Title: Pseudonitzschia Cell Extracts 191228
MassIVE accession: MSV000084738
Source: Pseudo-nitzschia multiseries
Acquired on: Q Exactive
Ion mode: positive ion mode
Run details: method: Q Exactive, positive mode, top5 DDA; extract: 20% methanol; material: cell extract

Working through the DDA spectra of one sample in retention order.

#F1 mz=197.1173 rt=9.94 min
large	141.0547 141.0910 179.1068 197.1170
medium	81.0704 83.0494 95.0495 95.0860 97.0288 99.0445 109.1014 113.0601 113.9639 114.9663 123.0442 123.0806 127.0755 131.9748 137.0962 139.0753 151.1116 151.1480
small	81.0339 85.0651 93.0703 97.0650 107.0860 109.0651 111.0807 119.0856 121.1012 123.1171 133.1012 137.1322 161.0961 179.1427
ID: Ion formula C11H17O3+; adduct and structure open. (p = 1.00).
Fragment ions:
81.0339 C5H5O+
81.0704 C6H9+
83.0494 C5H7O+
95.0495 C6H7O+
95.0860 C7H11+
97.0288 C5H5O2+
99.0445 C5H7O2+
109.1014 C8H13+
111.0807 C7H11O+
113.0601 C6H9O2+
119.0856 C9H11+
121.1012 C9H13+
123.0442 C7H7O2+
123.0806 C8H11O+
123.1171 C9H15+
127.0755 C7H11O2+
137.0962 C9H13O+
139.0753 C8H11O2+
141.0547 C7H9O3+
141.0910 C8H13O2+
151.1116 C10H15O+
179.1068 C11H15O2+
197.1170 C11H17O3+ (precursor)

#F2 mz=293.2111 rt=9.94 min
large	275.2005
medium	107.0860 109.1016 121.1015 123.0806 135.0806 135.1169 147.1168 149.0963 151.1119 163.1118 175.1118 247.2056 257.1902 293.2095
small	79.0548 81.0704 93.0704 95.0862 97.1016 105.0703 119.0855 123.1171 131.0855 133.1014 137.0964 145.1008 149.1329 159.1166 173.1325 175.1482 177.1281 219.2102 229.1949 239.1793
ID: Ion formula C18H29O3+; adduct and structure open. (p = 1.00).
Fragment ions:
95.0862 C7H11+
107.0860 C8H11+
109.1016 C8H13+
121.1015 C9H13+
123.0806 C8H11O+
135.0806 C9H11O+
135.1169 C10H15+
147.1168 C11H15+
149.0963 C10H13O+
151.1119 C10H15O+
163.1118 C11H15O+
175.1118 C12H15O+
175.1482 C13H19+
229.1949 C17H25+
247.2056 C17H27O+
257.1902 C18H25O+
275.2005 C18H27O2+
293.2095 C18H29O3+ (precursor)

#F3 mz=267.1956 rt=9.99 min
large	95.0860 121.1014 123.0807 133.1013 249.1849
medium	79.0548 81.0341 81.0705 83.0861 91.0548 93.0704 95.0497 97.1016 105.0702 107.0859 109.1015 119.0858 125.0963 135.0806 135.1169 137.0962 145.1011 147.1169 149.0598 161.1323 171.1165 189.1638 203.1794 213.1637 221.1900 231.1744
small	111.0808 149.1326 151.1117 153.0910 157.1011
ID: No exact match. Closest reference: FA 18:2;O3 ([M+H-2H2O]+ 293.2111), shifted by -26.0157 (-C2H2). (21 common, 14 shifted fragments) That gives C16H27O3+. The scaffold is a hypothesis.
Fragment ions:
79.0548 C6H7+
81.0341 C5H5O+
81.0705 C6H9+
83.0861 C6H11+
91.0548 C7H7+
93.0704 C7H9+
95.0497 C6H7O+
95.0860 C7H11+
97.1016 C7H13+
105.0702 C8H9+
107.0859 C8H11+
109.1015 C8H13+
111.0808 C7H11O+
119.0858 C9H11+
121.1014 C9H13+
123.0807 C8H11O+
125.0963 C8H13O+
133.1013 C10H13+
135.0806 C9H11O+
135.1169 C10H15+
137.0962 C9H13O+
145.1011 C11H13+
147.1169 C11H15+
149.1326 C11H17+
151.1117 C10H15O+
161.1323 C12H17+
171.1165 C13H15+
203.1794 C15H23+
213.1637 C16H21+
221.1900 C15H25O+
231.1744 C16H23O+
249.1849 C16H25O2+

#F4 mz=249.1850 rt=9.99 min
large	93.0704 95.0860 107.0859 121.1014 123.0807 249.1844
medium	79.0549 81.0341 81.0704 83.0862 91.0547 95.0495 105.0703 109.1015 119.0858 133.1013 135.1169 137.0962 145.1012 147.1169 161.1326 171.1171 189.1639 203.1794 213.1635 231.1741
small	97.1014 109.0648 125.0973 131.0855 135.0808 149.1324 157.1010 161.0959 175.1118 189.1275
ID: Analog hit: FA 18:4;O | [M+H-H2O]+ | delta -26.0157 | -C2H2. 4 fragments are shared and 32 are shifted. Ion formula C16H25O2+. The scaffold is a hypothesis. May be an in-source fragment of F3.
Fragment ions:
79.0549 C6H7+
81.0341 C5H5O+
81.0704 C6H9+
83.0862 C6H11+
91.0547 C7H7+
93.0704 C7H9+
95.0860 C7H11+
97.1014 C7H13+
105.0703 C8H9+
107.0859 C8H11+
109.0648 C7H9O+
109.1015 C8H13+
119.0858 C9H11+
121.1014 C9H13+
123.0807 C8H11O+
125.0973 C8H13O+
131.0855 C10H11+
133.1013 C10H13+
135.0808 C9H11O+
135.1169 C10H15+
137.0962 C9H13O+
145.1012 C11H13+
147.1169 C11H15+
161.0959 C11H13O+
161.1326 C12H17+
171.1171 C13H15+
189.1275 C13H17O+
189.1639 C14H21+
203.1794 C15H23+
213.1635 C16H21+
231.1741 C16H23O+
249.1844 C16H25O2+ (precursor)

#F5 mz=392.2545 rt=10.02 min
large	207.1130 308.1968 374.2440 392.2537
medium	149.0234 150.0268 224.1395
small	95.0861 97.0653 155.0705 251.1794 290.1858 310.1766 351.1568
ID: Ion C21H34N3O4+, likely [M+H]+ of C21H33N3O4; structure open. Class: Benzene and substituted derivatives. (p = 0.95).
Chance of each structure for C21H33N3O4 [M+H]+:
CC(C)(C)C(=O)Nc1cc(NC(=O)C(C)(C)C)c(O)c(NC(=O)C(C)(C)C)c1 (in silico): 0.04
CC(C)CC(=O)Nc1cc(NC(=O)CC(C)C)c(O)c(NC(=O)CC(C)C)c1 (in silico): 0.04
CCCCC(=O)Nc1cc(NC(=O)CCCC)c(O)c(NC(=O)CCCC)c1 (in silico): 0.03
not listed: 0.89
Fragment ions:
149.0234 C8H5O3+
207.1130 C11H15N2O2+
224.1395 C11H18N3O2+
308.1968 C16H26N3O3+
374.2440 C21H32N3O3+
392.2537 C21H34N3O4+ (precursor)

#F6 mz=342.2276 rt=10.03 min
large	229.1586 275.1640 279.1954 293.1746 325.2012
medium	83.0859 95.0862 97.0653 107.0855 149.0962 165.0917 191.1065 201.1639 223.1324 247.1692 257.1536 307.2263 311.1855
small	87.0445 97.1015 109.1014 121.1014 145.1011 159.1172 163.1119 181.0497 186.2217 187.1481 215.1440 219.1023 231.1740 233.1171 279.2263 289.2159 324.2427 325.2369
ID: Ion C18H32NO5+, likely [M+NH4]+ of C18H28O5; structure open. (p = 0.97).
Fragment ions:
83.0859 C6H11+
95.0862 C7H11+
97.0653 C6H9O+
97.1015 C7H13+
107.0855 C8H11+
109.1014 C8H13+
121.1014 C9H13+
149.0962 C10H13O+
165.0917 C10H13O2+
201.1639 C15H21+
229.1586 C16H21O+
247.1692 C16H23O2+
257.1536 C17H21O2+
275.1640 C17H23O3+
279.1954 C17H27O3+
311.1855 C17H27O5+
325.2012 C18H29O5+

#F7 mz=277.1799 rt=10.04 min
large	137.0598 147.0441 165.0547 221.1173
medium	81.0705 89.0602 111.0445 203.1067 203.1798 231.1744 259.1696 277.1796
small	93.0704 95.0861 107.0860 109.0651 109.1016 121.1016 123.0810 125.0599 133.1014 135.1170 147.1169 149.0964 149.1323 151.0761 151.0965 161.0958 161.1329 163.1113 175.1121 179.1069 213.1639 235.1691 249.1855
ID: Ion formula C17H25O3+; adduct and structure open. (p = 1.00).
Fragment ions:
81.0705 C6H9+
95.0861 C7H11+
109.0651 C7H9O+
111.0445 C6H7O2+
121.1016 C9H13+
137.0598 C8H9O2+
147.0441 C9H7O2+
161.0958 C11H13O+
165.0547 C9H9O3+
203.1067 C13H15O2+
203.1798 C15H23+
221.1173 C13H17O3+
231.1744 C16H23O+
235.1691 C15H23O2+
259.1696 C17H23O2+
277.1796 C17H25O3+ (precursor)

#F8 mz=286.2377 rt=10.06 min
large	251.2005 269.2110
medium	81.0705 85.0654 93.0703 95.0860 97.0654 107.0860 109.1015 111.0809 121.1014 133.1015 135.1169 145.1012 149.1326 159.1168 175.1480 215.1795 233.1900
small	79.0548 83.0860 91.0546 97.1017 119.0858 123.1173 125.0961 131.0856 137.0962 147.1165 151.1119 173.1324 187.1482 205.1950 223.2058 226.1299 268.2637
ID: Ion formula C16H32NO3+; adduct and structure open. (p = 1.00).
Fragment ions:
81.0705 C6H9+
83.0860 C6H11+
85.0654 C5H9O+
93.0703 C7H9+
95.0860 C7H11+
97.0654 C6H9O+
107.0860 C8H11+
109.1015 C8H13+
111.0809 C7H11O+
119.0858 C9H11+
121.1014 C9H13+
133.1015 C10H13+
135.1169 C10H15+
145.1012 C11H13+
149.1326 C11H17+
175.1480 C13H19+
215.1795 C16H23+
233.1900 C16H25O+
251.2005 C16H27O2+
269.2110 C16H29O3+

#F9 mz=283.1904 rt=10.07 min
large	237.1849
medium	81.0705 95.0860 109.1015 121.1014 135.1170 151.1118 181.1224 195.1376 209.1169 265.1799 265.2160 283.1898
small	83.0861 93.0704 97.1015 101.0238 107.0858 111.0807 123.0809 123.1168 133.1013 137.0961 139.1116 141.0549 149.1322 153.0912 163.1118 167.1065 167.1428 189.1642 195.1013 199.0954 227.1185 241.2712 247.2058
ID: Ion C16H27O4+, likely [M+H]+ of C16H26O4; structure open. (p = 0.93).
Fragment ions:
81.0705 C6H9+
83.0861 C6H11+
95.0860 C7H11+
97.1015 C7H13+
107.0858 C8H11+
109.1015 C8H13+
111.0807 C7H11O+
121.1014 C9H13+
123.0809 C8H11O+
135.1170 C10H15+
137.0961 C9H13O+
141.0549 C7H9O3+
149.1322 C11H17+
151.1118 C10H15O+
163.1118 C11H15O+
181.1224 C11H17O2+
195.1376 C12H19O2+
209.1169 C12H17O3+
237.1849 C15H25O2+
265.1799 C16H25O3+
283.1898 C16H27O4+ (precursor)

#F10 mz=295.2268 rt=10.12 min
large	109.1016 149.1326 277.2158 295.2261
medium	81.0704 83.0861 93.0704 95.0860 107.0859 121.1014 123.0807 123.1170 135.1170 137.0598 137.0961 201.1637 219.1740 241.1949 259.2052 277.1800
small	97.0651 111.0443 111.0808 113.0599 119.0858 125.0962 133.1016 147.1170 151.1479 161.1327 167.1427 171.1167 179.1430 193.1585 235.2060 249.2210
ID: Ion formula C18H31O3+; adduct and structure open. (p = 1.00).
Fragment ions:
81.0704 C6H9+
83.0861 C6H11+
93.0704 C7H9+
95.0860 C7H11+
107.0859 C8H11+
109.1016 C8H13+
111.0443 C6H7O2+
113.0599 C6H9O2+
119.0858 C9H11+
121.1014 C9H13+
123.0807 C8H11O+
123.1170 C9H15+
125.0962 C8H13O+
133.1016 C10H13+
135.1170 C10H15+
137.0598 C8H9O2+
137.0961 C9H13O+
147.1170 C11H15+
149.1326 C11H17+
151.1479 C11H19+
161.1327 C12H17+
179.1430 C12H19O+
193.1585 C13H21O+
201.1637 C15H21+
219.1740 C15H23O+
235.2060 C16H27O+
241.1949 C18H25+
295.2261 C18H31O3+ (precursor)

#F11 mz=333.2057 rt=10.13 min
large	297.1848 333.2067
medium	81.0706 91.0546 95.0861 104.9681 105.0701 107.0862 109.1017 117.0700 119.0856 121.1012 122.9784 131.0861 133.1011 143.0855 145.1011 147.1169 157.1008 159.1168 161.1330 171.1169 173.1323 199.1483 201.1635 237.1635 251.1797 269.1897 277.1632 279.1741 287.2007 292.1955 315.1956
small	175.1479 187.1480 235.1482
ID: Ion formula C20H29O4+; adduct and structure open. (p = 0.99).
Fragment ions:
81.0706 C6H9+
91.0546 C7H7+
95.0861 C7H11+
105.0701 C8H9+
107.0862 C8H11+
109.1017 C8H13+
117.0700 C9H9+
119.0856 C9H11+
121.1012 C9H13+
131.0861 C10H11+
133.1011 C10H13+
143.0855 C11H11+
145.1011 C11H13+
147.1169 C11H15+
157.1008 C12H13+
159.1168 C12H15+
161.1330 C12H17+
171.1169 C13H15+
173.1323 C13H17+
175.1479 C13H19+
187.1480 C14H19+
199.1483 C15H19+
201.1635 C15H21+
235.1482 C18H19+
237.1635 C18H21+
251.1797 C19H23+
287.2007 C19H27O2+
297.1848 C20H25O2+
315.1956 C20H27O3+
333.2067 C20H29O4+ (precursor)

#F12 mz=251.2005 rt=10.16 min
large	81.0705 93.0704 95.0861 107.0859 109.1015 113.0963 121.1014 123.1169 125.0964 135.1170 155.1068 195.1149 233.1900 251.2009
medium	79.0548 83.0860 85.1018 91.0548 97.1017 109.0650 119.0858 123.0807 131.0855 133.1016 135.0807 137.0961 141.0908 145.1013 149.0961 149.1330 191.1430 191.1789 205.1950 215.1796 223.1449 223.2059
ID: Ion formula C16H27O2+; adduct and structure open. (p = 1.00).
Fragment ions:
79.0548 C6H7+
81.0705 C6H9+
83.0860 C6H11+
85.1018 C6H13+
91.0548 C7H7+
93.0704 C7H9+
95.0861 C7H11+
97.1017 C7H13+
107.0859 C8H11+
109.0650 C7H9O+
109.1015 C8H13+
113.0963 C7H13O+
119.0858 C9H11+
121.1014 C9H13+
123.0807 C8H11O+
123.1169 C9H15+
125.0964 C8H13O+
131.0855 C10H11+
133.1016 C10H13+
135.0807 C9H11O+
135.1170 C10H15+
137.0961 C9H13O+
141.0908 C8H13O2+
149.0961 C10H13O+
149.1330 C11H17+
155.1068 C9H15O2+
191.1430 C13H19O+
205.1950 C15H25+
215.1796 C16H23+
223.2059 C15H27O+
233.1900 C16H25O+
251.2009 C16H27O2+ (precursor)
